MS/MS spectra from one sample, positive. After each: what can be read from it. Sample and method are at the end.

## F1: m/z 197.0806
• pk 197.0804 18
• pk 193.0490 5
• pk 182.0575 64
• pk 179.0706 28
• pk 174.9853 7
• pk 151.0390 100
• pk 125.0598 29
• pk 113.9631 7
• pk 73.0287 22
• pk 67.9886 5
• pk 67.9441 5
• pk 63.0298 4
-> Fragments: 179.0706 C10H11O3+, 151.0390 C8H7O3+, 125.0598 C7H9O2+, 73.0287 C3H5O2+. The ion is C10H13O4+. Confidence 1.00. Observed at 124 s.

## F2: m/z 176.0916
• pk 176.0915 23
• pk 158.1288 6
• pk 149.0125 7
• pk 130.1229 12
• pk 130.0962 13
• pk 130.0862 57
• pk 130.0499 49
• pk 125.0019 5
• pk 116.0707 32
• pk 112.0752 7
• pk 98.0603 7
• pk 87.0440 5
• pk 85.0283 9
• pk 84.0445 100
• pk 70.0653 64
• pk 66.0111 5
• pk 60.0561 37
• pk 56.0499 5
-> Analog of Glutamic acid gamma methyl ester (COC(=O)CCC(N)C(=O)O); mass difference +14.0157, +CH2. That gives C7H13NO4 ([M+H]+). The scaffold is a hypothesis. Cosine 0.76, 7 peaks. Observed at 23 s.

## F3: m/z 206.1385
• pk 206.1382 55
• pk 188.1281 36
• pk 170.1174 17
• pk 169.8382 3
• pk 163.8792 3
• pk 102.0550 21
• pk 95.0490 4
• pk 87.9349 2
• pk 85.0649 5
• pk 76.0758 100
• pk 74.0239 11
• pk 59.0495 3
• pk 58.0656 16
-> The precursor loses H2O (water) to 188.1281, H4O2 (two waters) to 170.1174. Level 2: Dexpanthenol | C9H19NO4 | [M+H]+ | C(O)CCNC(=O)C(O)C(C)(C)CO. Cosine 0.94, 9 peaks. Observed at 34 s.

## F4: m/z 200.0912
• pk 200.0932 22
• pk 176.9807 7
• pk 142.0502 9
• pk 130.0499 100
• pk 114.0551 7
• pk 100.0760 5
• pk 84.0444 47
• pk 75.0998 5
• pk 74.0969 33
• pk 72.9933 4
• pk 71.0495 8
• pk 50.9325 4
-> Assigned ions: 142.0502 C6H8NO3+, 130.0499 C5H8NO3+, 84.0444 C4H6NO+. The ion is C9H14NO4+. Class: Carboxylic acids and derivatives. Confidence 1.00. Observed at 29 s.
Possible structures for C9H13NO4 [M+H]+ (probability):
0.45 5-oxo-1-(3-oxobutyl)pyrrolidine-2-carboxylic acid, CC(=O)CCN1C(=O)CCC1C(=O)O
0.06 1-butanoyl-5-oxopyrrolidine-2-carboxylic acid, CCCC(=O)N1C(=O)CCC1C(=O)O
0.05 1-(2-methylpropanoyl)-5-oxopyrrolidine-2-carboxylic acid, CC(C)C(=O)N1C(=O)CCC1C(=O)O
0.04 3-methyl-4-(3-oxobutyl)morpholine-2,5-dione, CC(=O)CCN1C(=O)COC(=O)C1C
0.03 O=C1CCC(C(=O)OCC=CCO)N1 (in silico)
0.37 none of these

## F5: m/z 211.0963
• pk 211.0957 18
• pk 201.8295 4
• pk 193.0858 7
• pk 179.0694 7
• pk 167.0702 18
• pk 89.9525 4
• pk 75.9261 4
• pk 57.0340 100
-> Likely formula C11H14O4 ([M+H]+, ion C11H15O4+). Confidence 0.96. Observed at 159 s.
Possible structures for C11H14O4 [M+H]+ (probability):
0.14 Propiosyringone, CCC(=O)c1cc(OC)c(O)c(OC)c1
0.86 none of these

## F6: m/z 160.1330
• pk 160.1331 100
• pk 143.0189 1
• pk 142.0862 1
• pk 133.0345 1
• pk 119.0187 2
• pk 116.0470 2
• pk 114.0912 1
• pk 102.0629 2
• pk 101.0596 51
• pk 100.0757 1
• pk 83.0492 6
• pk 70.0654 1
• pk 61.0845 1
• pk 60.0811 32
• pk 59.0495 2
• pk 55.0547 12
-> The ion is C8H18NO2+. Confidence 1.00. Observed at 17 s.

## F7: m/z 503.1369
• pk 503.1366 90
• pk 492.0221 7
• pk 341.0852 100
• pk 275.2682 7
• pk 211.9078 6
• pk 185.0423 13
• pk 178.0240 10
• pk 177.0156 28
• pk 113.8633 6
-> Likely formula C19H28O14 ([M+Na]+, ion C19H28NaO14+). Class: Organooxygen compounds. Confidence 0.96. Observed at 25 s.
Possible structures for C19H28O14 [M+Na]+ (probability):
0.11 COc1cc(O)cc(OC2OC(CO)C(O)C(O)C2O)c1OC1OC(CO)C(O)C(O)C1O (in silico)
0.04 COc1c(OC2OC(CO)C(O)C(O)C2O)ccc(OC2OC(CO)C(O)C(O)C2O)c1O (in silico)
0.04 COc1cc(OC2OC(CO)C(O)C(O)C2O)cc(O)c1OC1OC(CO)C(O)C(O)C1O (in silico)
0.81 none of these

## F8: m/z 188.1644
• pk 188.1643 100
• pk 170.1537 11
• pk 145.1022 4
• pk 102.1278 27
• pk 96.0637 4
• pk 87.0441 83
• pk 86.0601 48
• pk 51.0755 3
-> Likely formula C10H21NO2 ([M+H]+, ion C10H22NO2+). Confidence 0.99. Observed at 139 s.
Possible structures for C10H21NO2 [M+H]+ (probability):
0.48 4-(hexylamino)butanoic acid, CCCCCCNCCCC(=O)O
0.52 none of these

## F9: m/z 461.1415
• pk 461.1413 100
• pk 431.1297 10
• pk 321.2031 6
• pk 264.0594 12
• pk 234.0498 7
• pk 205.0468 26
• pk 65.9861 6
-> Peaks explained: 431.1297 C20H24NaO9+, 205.0468 C9H10NaO4+. Likely formula C21H26O10 ([M+Na]+, ion C21H26NaO10+). Confidence 0.96. Observed at 148 s.

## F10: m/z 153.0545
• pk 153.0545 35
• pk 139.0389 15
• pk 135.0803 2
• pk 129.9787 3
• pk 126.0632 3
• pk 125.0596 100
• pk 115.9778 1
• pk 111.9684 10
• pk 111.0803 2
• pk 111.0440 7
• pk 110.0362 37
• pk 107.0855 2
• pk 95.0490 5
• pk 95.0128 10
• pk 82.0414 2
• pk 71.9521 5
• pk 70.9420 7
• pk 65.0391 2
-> Fragment formulas: 139.0389 C7H7O3+, 125.0596 C7H9O2+, 111.0440 C6H7O2+, 95.0128 C5H3O2+. The ion is C8H9O3+. Confidence 1.00. Observed at 118 s.

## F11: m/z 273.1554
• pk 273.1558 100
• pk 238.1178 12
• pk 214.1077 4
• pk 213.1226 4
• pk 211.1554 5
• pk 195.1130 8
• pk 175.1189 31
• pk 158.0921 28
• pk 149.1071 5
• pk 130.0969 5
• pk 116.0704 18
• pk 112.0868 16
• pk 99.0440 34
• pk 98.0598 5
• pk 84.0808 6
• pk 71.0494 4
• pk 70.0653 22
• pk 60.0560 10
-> Level 3: related to the [M+H]+ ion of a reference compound, CCCC=CC(=O)NC(CCCNC(=N)N)C(=O)O, with +O -CH2 (+1.9793 Da). Formula C11H20N4O4, [M+H]+. The scaffold is a hypothesis. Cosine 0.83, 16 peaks. Observed at 22 s.

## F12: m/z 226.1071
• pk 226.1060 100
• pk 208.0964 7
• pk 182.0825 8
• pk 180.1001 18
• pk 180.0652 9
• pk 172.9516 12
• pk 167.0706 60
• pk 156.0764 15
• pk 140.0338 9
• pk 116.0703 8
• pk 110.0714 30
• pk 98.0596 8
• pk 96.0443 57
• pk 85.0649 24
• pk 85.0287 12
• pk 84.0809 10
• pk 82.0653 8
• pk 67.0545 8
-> The ion is C11H16NO4+. Confidence 0.99. Observed at 23 s.

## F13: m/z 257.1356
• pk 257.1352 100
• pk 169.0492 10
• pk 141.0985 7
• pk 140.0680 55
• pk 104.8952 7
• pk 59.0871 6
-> Unassigned. Observed at 30 s.

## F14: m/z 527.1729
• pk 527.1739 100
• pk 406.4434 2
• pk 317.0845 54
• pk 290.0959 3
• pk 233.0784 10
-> The ion is C22H32NaO13+. Confidence 0.93. Observed at 161 s.
Possible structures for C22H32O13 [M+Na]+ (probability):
0.24 COc1cc(C=CCO)cc(OC)c1OC1OC(CO)C(O)C(O)C1OC1OCC(O)(CO)C1O
0.10 Tinosinen, COc1cc(C=CCO)cc(OC)c1OC1OC(CO)C(O)C(OC2OCC(O)(CO)C2O)C1O
0.04 COc1cc(C=CCO)cc(OC)c1OC1OCC(O)(COC2OC(CO)C(O)C(O)C2O)C1O
0.03 COc1cc(C=CCO)cc(OC)c1OC1OC(COC2OCC(O)(CO)C2O)C(O)C(O)C1O
0.59 none of these

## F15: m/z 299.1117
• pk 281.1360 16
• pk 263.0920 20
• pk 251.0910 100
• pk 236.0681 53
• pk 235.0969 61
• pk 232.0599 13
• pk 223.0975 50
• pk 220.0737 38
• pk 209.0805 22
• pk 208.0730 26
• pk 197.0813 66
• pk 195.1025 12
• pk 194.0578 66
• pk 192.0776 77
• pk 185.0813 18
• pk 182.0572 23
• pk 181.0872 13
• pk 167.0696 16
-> The ion is C14H19O7+. Confidence 0.99. Observed at 131 s.

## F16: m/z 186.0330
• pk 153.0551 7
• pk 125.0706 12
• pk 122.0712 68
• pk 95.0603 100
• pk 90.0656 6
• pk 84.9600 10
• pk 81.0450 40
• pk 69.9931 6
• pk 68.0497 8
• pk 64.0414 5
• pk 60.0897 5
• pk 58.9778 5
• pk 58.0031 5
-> Peaks explained: 122.0712 C6H8N3+, 95.0603 C5H7N2+, 81.0450 C4H5N2+, 68.0497 C4H6N+. The ion is C6H8N3O2S+. Confidence 1.00. Observed at 144 s.

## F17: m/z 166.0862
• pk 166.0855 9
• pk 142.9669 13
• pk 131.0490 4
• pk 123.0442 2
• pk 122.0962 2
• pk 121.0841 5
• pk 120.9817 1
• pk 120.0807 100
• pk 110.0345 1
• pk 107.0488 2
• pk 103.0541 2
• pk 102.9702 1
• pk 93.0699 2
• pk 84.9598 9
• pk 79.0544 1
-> The ion is C9H12NO2+. Class: Carboxylic acids and derivatives. Confidence 1.00. Observed at 28 s.

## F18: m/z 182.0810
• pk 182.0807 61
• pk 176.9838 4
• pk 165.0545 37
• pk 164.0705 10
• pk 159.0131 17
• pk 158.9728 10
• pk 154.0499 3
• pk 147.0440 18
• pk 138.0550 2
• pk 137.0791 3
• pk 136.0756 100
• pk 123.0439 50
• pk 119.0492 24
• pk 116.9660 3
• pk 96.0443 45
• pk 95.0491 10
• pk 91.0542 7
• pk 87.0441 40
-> The ion is C9H12NO3+. Class: Carboxylic acids and derivatives. Confidence 1.00. Observed at 21 s.

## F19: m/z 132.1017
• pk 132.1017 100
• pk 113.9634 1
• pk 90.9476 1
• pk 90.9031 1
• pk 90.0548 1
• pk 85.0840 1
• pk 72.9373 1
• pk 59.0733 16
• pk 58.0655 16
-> The ion is C6H14NO2+. Confidence 1.00. Observed at 17 s.
Possible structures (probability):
0.37 Alanine betaine, CC(C(=O)[O-])[N+](C)(C)C as [M+H]+
0.05 Beta-alanine betaine, C[N+](C)(C)CCC(=O)[O-] as [M+H]+
0.05 (3-hydroxy-2-oxopropyl)-trimethylazanium, C[N+](C)(C)CC(=O)CO as [M]+
0.04 (1-hydroxy-2-oxopropyl)-trimethylazanium, CC(=O)C(O)[N+](C)(C)C as [M]+
0.49 none of these

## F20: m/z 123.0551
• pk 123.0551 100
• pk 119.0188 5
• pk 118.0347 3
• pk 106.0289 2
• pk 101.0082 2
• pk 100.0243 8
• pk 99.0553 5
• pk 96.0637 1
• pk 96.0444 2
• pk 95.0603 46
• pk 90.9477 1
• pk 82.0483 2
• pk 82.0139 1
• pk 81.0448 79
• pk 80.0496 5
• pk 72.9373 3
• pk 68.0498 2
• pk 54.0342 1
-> The ion is C6H7N2O+. Confidence 1.00. Observed at 19 s.

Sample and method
Sample origin: Homo sapiens
MS platform: Q Exactive
Preparation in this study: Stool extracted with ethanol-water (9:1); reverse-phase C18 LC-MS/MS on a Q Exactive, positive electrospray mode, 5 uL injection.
Sample metadata: treatment: baseline (normal sleep); method: C18 reverse phase, positive mode, Q Exactive; time: visit 1; extract: ethanol-water (9:1); material: stool
Study: ONR Primary - Stool
